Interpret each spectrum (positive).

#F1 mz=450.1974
60.0448 5
69.0338 37 C4H5O+
70.0654 9
84.0443 5
84.0810 6
85.0285 28 C4H5O2+
86.0965 17
87.0441 31 C4H7O2+
97.0285 52 C5H5O2+
115.0392 100 C5H7O3+
116.0423 6
120.0810 4
121.0651 20 C8H9O+
127.0393 8 C6H7O3+
130.0865 4
133.0499 54 C5H9O4+
145.0498 15 C6H9O4+
145.0651 29 C10H9O+
150.0765 21 C5H12NO4+
163.0756 21 C10H11O2+
175.0757 9 C11H11O2+
187.0757 7 C12H11O2+
205.0862 5 C12H13O3+
217.0858 19 C13H13O3+
327.8682 4
352.1713 5
-> The ion is C19H32NO11+. RT = 2.0 min

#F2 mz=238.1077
106.0653 8
119.0493 5 C8H7O+
123.0443 5 C7H7O2+
136.0761 100 C8H10NO+ tyrosine immonium
137.0795 9
165.0548 32 C9H9O3+ loss of C3H7NO
182.0816 36 C9H12NO3+ loss of C3H4O
192.0659 8
192.1023 16 C11H14NO2+ loss of CH2O2
-> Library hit: CCC(=O)NC(Cc1ccc(O)cc1)C(=O)O; C12H15NO4; [M+H]+. RT = 2.1 min

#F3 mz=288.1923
70.0656 7 C4H8N+
72.0811 23 C4H10N+
84.0811 5 C5H10N+
86.0966 100 C5H12N+
87.1000 5
118.0864 12 C5H12NO2+
129.1025 25 C6H13N2O+
132.1025 6 C6H14NO2+
143.1182 97 C7H15N2O+
144.1218 9
157.0976 5 C7H13N2O2+
158.0814 11 C7H12NO3+
171.1129 22 C8H15N2O2+
175.1081 14 C7H15N2O3+
-> Likely formula C13H25N3O4 ([M+H]+, ion C13H26N3O4+). RT = 2.1 min.
Chance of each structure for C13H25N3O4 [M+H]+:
Gly-Ile-Val, CCC(C)C(NC(=O)CN)C(=O)NC(C(=O)O)C(C)C (0.23)
Gly-Leu-Val, CC(C)CC(NC(=O)CN)C(=O)NC(C(=O)O)C(C)C (0.07)
something else (0.70)

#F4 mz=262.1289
70.0655 14 C4H8N+
72.0811 56 C4H10N+
74.0604 5 C3H8NO+
85.0287 8 C4H5O2+
86.0966 37 C5H12N+
99.0443 6 C5H7O2+
103.0391 13 C4H7O3+
109.0286 8 C6H5O2+
116.0708 52 C5H10NO2+
118.0864 29 C5H12NO2+
120.0810 38 C8H10N+
126.0554 10 C6H8NO2+
127.0395 11 C6H7O3+
130.0869 8 C6H12NO2+
135.0920 20
148.0972 28 C6H14NO3+
157.0762 30
158.0811 7
175.0868 12
180.1022 100 C10H14NO2+ loss of CH6O4
181.1059 11
188.0715 11
208.0971 12 C11H14NO3+ loss of 3 H2O
216.1235 8 C10H18NO4+ loss of CH2O2
221.0925 11
226.1073 14 C11H16NO4+ loss of 2 H2O
244.1187 8 C11H18NO5+ loss of H2O
262.1296 7 C11H20NO6+ (precursor)
-> Likely formula C11H19NO6 ([M+H]+, ion C11H20NO6+). Likely class: Carboxylic acids and derivatives. RT = 2.1 min.
Chance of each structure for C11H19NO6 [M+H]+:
CC(C)C(NC(=O)CC(C)(O)CC(=O)O)C(=O)O (in silico) (0.13)
something else (0.87)

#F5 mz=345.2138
70.0654 21 C4H8N+
72.0811 46 C4H10N+
84.0809 12 C5H10N+
86.0965 100 C5H12N+
87.0999 9
88.0393 7 C3H6NO2+
91.8884 7
116.0708 17 C5H10NO2+
118.0865 6 C5H12NO2+
127.0869 11 C6H11N2O+
132.1023 15 C6H14NO2+
133.0863 6 C6H13O3+
141.1027 13 C7H13N2O+
143.1183 12 C7H15N2O+
152.0706 6 C8H10NO2+
155.1184 10 C8H15N2O+
169.0974 8 C8H13N2O2+
171.1130 9 C8H15N2O2+
183.1134 10 C9H15N2O2+
186.1241 36 C8H16N3O2+
187.1082 54 C8H15N2O3+
200.1400 34 C9H18N3O2+
201.1239 38 C9H17N2O3+
214.1192 7 C9H16N3O3+
215.1028 10 C9H15N2O4+
228.1341 20 C10H18N3O3+
229.1183 10 C10H17N2O4+
311.1606 6
-> Likely formula C15H28N4O5 ([M+H]+, ion C15H29N4O5+). RT = 2.1 min

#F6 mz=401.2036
70.0654 100 C4H8N+
72.0810 14 C4H10N+
84.0446 4 C4H6NO+
84.0810 8 C5H10N+
86.0966 11 C5H12N+
116.0708 5 C5H10NO2+
120.0812 5 C8H10N+
145.0610 5 C5H9N2O3+
147.0443 16 C9H7O2+
153.0550 4 C8H9O3+
187.1081 5 C8H15N2O3+
224.1028 14 C10H14N3O3+
229.1549 55 C11H21N2O3+
230.1583 10
252.0979 10 C11H14N3O4+
270.1085 6 C11H16N3O5+
-> Likely formula C17H28N4O7 ([M+H]+, ion C17H29N4O7+). Likely class: Polypeptides. RT = 2.2 min.
Chance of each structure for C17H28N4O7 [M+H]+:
CCC(C)C(NC(=O)C1CCCN1C(=O)CNC(=O)C(N)CC(=O)O)C(=O)O (in silico) (0.09)
CC(C)CC(NC(=O)C1CCCN1C(=O)CNC(=O)C(N)CC(=O)O)C(=O)O (in silico) (0.04)
something else (0.87)

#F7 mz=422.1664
60.0449 10 C2H6NO+
70.0654 16 C4H8N+
81.0337 10 C5H5O+
84.0447 11 C4H6NO+
84.0809 15 C5H10N+
86.0965 30 C5H12N+
102.0550 6 C4H8NO2+
116.0708 7 C5H10NO2+
120.0810 14 C8H10N+
121.0286 7 C7H5O2+
130.1091 5
134.0605 11 C8H8NO+
136.0398 5 C7H6NO2+
150.0552 17 C8H8NO2+
151.0392 33 C8H7O3+
161.0234 5 C9H5O3+
166.0861 13 C9H12NO2+
178.0504 20 C9H8NO3+
179.0342 100 C9H7O4+
180.0375 11
182.0452 15 C8H8NO4+
182.0819 6 C9H12NO3+
192.0659 5 C10H10NO3+
196.0610 20 C9H10NO4+
215.1394 6
220.0607 11 C11H10NO4+
238.0711 21
358.1132 12 C15H20NO9+ loss of C2H8O2
-> Ion formula probably C17H28NO11+. RT = 2.2 min

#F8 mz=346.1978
70.0654 5 C4H8N+
72.0810 38 C4H10N+
86.0965 23 C5H12N+
89.0598 5 C4H9O2+
127.0869 9 C6H11N2O+
132.1022 8 C6H14NO2+
142.0865 10 C7H12NO2+
169.0974 7 C8H13N2O2+
187.1081 100 C8H15N2O3+
188.1116 8
215.1028 18 C9H15N2O4+
247.1289 5 C10H19N2O5+ loss of C5H9NO
329.1130 4
-> Likely formula C15H27N3O6 ([M+H]+, ion C15H28N3O6+). RT = 2.2 min.
Chance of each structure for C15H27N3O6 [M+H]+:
Val-Asp-Ile, CCC(C)C(NC(=O)C(CC(=O)O)NC(=O)C(N)C(C)C)C(=O)O (0.09)
Val-Asp-Leu, CC(C)CC(NC(=O)C(CC(=O)O)NC(=O)C(N)C(C)C)C(=O)O (0.07)
something else (0.84)

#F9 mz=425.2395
70.0654 71 C4H8N+
72.0811 29 C4H10N+
86.0966 5 C5H12N+
116.0708 26 C5H10NO2+
213.1237 100 C10H17N2O3+
214.1270 11
-> The ion is C20H33N4O6+. Likely class: Polypeptides. RT = 2.2 min

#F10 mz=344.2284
70.0655 11
72.0811 35
86.0965 20
89.0598 100 C4H9O2+
90.0632 5
116.0708 14
127.0869 7
132.1022 9
133.0863 76 C6H13O3+
142.0867 8
169.0972 6
177.1124 13 C8H17O4+
187.1082 91
201.1239 8
215.1028 20
247.1289 6
327.2014 38 C14H31O8+ loss of NH3
328.2054 6
-> The ion is C14H34NO8+. Likely class: Organooxygen compounds. RT = 2.2 min

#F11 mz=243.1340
69.0703 6 C5H9+
70.0654 15 C4H8N+
72.0811 7 C4H10N+
84.0445 49 C4H6NO+
84.0809 7 C5H10N+
85.0649 5 C5H9O+
86.0965 100 C5H12N+
96.0444 7 C5H6NO+
103.0543 5 C8H7+
129.0661 25 C5H9N2O2+
131.0496 4 C9H7O+
132.1023 28 C6H14NO2+
164.0709 5 C9H10NO2+ loss of C2H9NO2
191.1071 5
197.1290 55 C10H17N2O2+ loss of CH2O2
198.1324 6
209.1176 5
227.1284 4
243.1336 9 C11H19N2O4+ (precursor)
-> The ion is C11H19N2O4+. RT = 2.2 min

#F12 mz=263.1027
56.0500 5 C3H6N+
70.0655 23 C4H8N+
72.0811 15 C4H10N+
84.0445 6 C4H6NO+
84.0809 8 C5H10N+
86.0966 17
91.8887 5
110.0715 5
116.0708 78 C5H10NO2+
117.0740 4
120.0811 69 C8H10N+
122.0716 5
123.0805 5 C8H11O+
130.0504 10 C5H8NO3+
130.0656 13 C9H8N+
157.0762 100 C10H9N2+
158.0602 13 C10H8NO+
158.0793 16
169.0862 5 C9H13O3+ loss of C4H2N2O
175.0870 57 C10H11N2O+ loss of C3H4O3
184.1341 5
199.0872 6 C12H11N2O+ loss of CH2O2 + H2O
203.0823 25 C11H11N2O2+ loss of C2H4O2
217.0975 6 C12H13N2O2+ loss of CH2O2
221.0920 23 C11H13N2O3+ loss of C2H2O
245.0927 11 C13H13N2O3+ loss of H2O
247.0983 4
263.1028 7 C13H15N2O4+ (precursor)
-> Likely formula C13H14N2O4 ([M+H]+, ion C13H15N2O4+). RT = 2.2 min.
Chance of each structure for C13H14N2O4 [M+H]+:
CC(=O)N1C(C(=O)O)CC2(O)c3ccccc3NC12 (0.28)
O=C(O)CC1NC(=O)C(Cc2ccccc2)NC1=O (0.05)
2-acetamido-3-(5-hydroxy-1H-indol-3-yl)propanoic acid, CC(=O)NC(Cc1c[nH]c2ccc(O)cc12)C(=O)O (0.04)
something else (0.63)

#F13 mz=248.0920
70.0654 6 C4H8N+
86.0965 5
96.0444 8 C5H6NO+
106.0864 29
107.0493 22 C7H7O+
124.0872 5
174.0916 5 C11H12NO+ loss of C2H2O3
202.0868 100 C12H12NO2+ loss of CH2O2
203.0905 15
224.9276 6
248.0914 9 C13H14NO4+ (precursor)
-> Ion formula probably C13H14NO4+. RT = 2.2 min

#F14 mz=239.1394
84.0809 24 C5H10N+
86.0966 4 C5H12N+
89.0598 14
130.0866 8 C6H12NO2+
134.0968 100 C9H12N+
135.1001 8
136.0762 4 C8H10NO+
148.1124 7 C10H14N+ loss of C2H5NO3
149.1156 4
158.0967 5 C11H12N+ loss of CH7NO3
162.0550 5 C9H8NO2+ loss of C3H11NO
175.1234 52 C11H15N2+ loss of CH2O2 + H2O
176.1075 19 C11H14NO+ loss of CH5NO2
176.1269 6
193.1342 12 C11H17N2O+ loss of CH2O2
195.1493 6 C11H19N2O+ loss of CO2
197.1288 39 C10H17N2O2+ loss of C2H2O
198.1323 7
211.1444 8 C11H19N2O2+ loss of CO
221.1286 69 C12H17N2O2+ loss of H2O
222.1320 9
239.1390 39 C12H19N2O3+ (precursor)
-> Likely formula C12H18N2O3 ([M+H]+, ion C12H19N2O3+). RT = 2.2 min.
Chance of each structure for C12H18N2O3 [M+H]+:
CC(=O)NC(CCCCn1cccc1)C(=O)O (in silico) (0.13)
CC(=O)c1cccn1CCCCC(N)C(=O)O (in silico) (0.06)
something else (0.81)

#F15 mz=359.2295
55.0548 5 C4H7+
70.0655 10 C4H8N+
72.0811 100 C4H10N+
73.0846 4
84.0445 7 C4H6NO+
84.0811 5 C5H10N+
86.0965 22 C5H12N+
87.0442 5 C4H7O2+
89.0598 7 C4H9O2+
103.0391 11 C4H7O3+
117.1025 26 C5H13N2O+
132.1023 5 C6H14NO2+
133.0864 5 C6H13O3+
158.0812 7 C7H12NO3+
175.1080 7 C7H15N2O3+
194.0817 6 C10H12NO3+
197.1287 5 C10H17N2O2+
211.1081 14 C10H15N2O3+
221.0813 6
228.1345 25 C10H18N3O3+
242.1500 11 C11H20N3O3+
243.1342 9 C11H19N2O4+
-> Likely formula C16H30N4O5 ([M+H]+, ion C16H31N4O5+). RT = 2.3 min.
Chance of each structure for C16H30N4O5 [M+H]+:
Val-Gln-Ile, CCC(C)C(NC(=O)C(CCC(N)=O)NC(=O)C(N)C(C)C)C(=O)O (0.15)
Val-Gln-Leu, CC(C)CC(NC(=O)C(CCC(N)=O)NC(=O)C(N)C(C)C)C(=O)O (0.13)
something else (0.72)

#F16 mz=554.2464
60.0448 30 C2H6NO+
70.0655 24 C4H8N+
72.0811 4 C4H10N+
81.0337 5 C5H5O+
84.0810 8 C5H10N+
86.0965 100 C5H12N+
87.0998 6
88.0394 7 C3H6NO2+
97.0285 21 C5H5O2+
117.0659 20 C4H9N2O2+
129.1026 5 C6H13N2O+
136.0762 11 C8H10NO+
145.0610 56 C5H9N2O3+
146.0646 6
182.0816 12 C9H12NO3+
188.1035 16 C7H14N3O3+
201.1239 16 C9H17N2O3+
220.0607 4 C11H10NO4+
260.0879 95 C9H14N3O6+
261.0910 9
295.1660 8 C15H23N2O4+
345.1767 10
373.1708 10
-> Likely formula C24H35N5O10 ([M+H]+, ion C24H36N5O10+). Likely class: Polypeptides. RT = 2.3 min

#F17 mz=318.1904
55.0547 5 C4H7+
60.0448 4 C2H6NO+
60.0812 23 C3H10N+
70.0654 19 C4H8N+
72.0811 22 C4H10N+
83.0857 19 C6H11+
84.0809 6 C5H10N+
85.0285 72 C4H5O2+
86.0965 24 C5H12N+
111.0806 17 C7H11O+
116.0707 7 C5H10NO2+
120.0811 4 C8H10N+
127.0868 5
129.0913 5 C7H13O2+
132.1023 12 C6H14NO2+
139.0758 14 C8H11O2+
144.1023 5 C7H14NO2+
157.0860 42 C8H13O3+
158.1178 4 C8H16NO2+
159.1128 14
173.1287 6
175.0968 57 C8H15O4+
176.1002 5
187.1082 10
219.1338 12
241.1074 4 C12H17O5+ loss of C3H11NO
259.1177 25 C12H19O6+ loss of C3H9N
318.1913 100 C15H28NO6+ (precursor)
-> Level 3: CAR 8:1;O2 | C15H27NO6 | [M+H]+. Only the carbons, unsaturation and extra oxygens of the chain are known. RT = 2.3 min

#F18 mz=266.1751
70.0655 2 C4H8N+
72.0810 3 C4H10N+
74.0603 2 C3H8NO+
82.0653 2 C5H8N+
84.0809 5 C5H10N+
86.0965 2 C5H12N+
94.0651 1 C6H8N+
120.0809 3 C8H10N+
122.0602 1 C7H8NO+
130.0866 1 C6H12NO2+
136.0762 2 C8H10NO+
144.0811 1 C10H10N+
146.0966 4 C10H12N+
147.0445 5
148.1124 28 C10H14N+
149.1155 2
150.0549 2 C8H8NO2+
154.0840 4
163.1231 6
176.1436 3 C12H18N+ loss of C3H6O3
191.1183 3
192.1024 8 C11H14NO2+ loss of C4H10O
204.1386 12 C13H18NO+ loss of C2H6O2
205.1425 2
206.1180 2 C12H16NO2+ loss of C3H8O
222.1490 3 C13H20NO2+ loss of C2H4O
235.1083 1
266.1752 100 C15H24NO3+ (precursor)
-> The ion is C15H24NO3+. RT = 2.3 min

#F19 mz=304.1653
70.0654 16 C4H8N+
72.0811 84 C4H10N+
84.0809 15 C5H10N+
86.0965 19 C5H12N+
90.9769 7
112.0872 6
116.0709 11 C5H10NO2+
130.0654 15 C9H8N+
131.0497 12
132.0812 26 C9H10N+
144.0811 35 C10H10N+
144.1022 12 C7H14NO2+
145.0846 7
146.0608 8 C9H8NO+
149.0600 6
159.0918 100 C10H11N2+
160.0950 13
170.0602 21 C11H8NO+
188.0710 76 C11H10NO2+
189.0748 10
205.0974 46 C11H13N2O2+ loss of C5H9NO
206.1012 6
229.0173 9
259.1443 10
287.1392 49 C16H19N2O3+ loss of NH3
288.1426 8
289.0378 7
304.1667 16 C16H22N3O3+ (precursor)
-> Formula C16H21N3O3, ion [M+H]+. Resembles Val-trp (CC(C)C(N)C(=O)NC(Cc1c[nH]c2ccccc12)C(=O)O) but not peak for peak; possibly an isomer. Belongs to Organic acids and derivatives > Carboxylic acids and derivatives. RT = 2.3 min

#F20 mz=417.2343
70.0654 28 C4H8N+
72.0811 100 C4H10N+
84.0445 11 C4H6NO+
84.0809 26 C5H10N+
85.0286 6 C4H5O2+
86.0965 95 C5H12N+
87.0998 6
91.8876 8
110.0715 8 C5H8N3+
111.0442 6 C6H7O2+
116.0708 14 C5H10NO2+
120.0811 11 C8H10N+
129.1024 6 C6H13N2O+
130.0867 6 C6H12NO2+
132.1020 6 C6H14NO2+
136.0760 10 C8H10NO+
139.0393 11 C7H7O3+
141.0663 10 C6H9N2O2+
153.0549 18 C8H9O3+
155.1181 7 C8H15N2O+
158.0814 18 C7H12NO3+
175.1080 13 C7H15N2O3+
178.0506 6 C9H8NO3+
187.0717 9 C7H11N2O4+
189.1237 12 C8H17N2O3+
201.1240 12 C9H17N2O3+
231.1707 13 C11H23N2O3+
303.1675 6 C12H23N4O5+
-> Likely formula C18H32N4O7 ([M+H]+, ion C18H33N4O7+). RT = 2.3 min

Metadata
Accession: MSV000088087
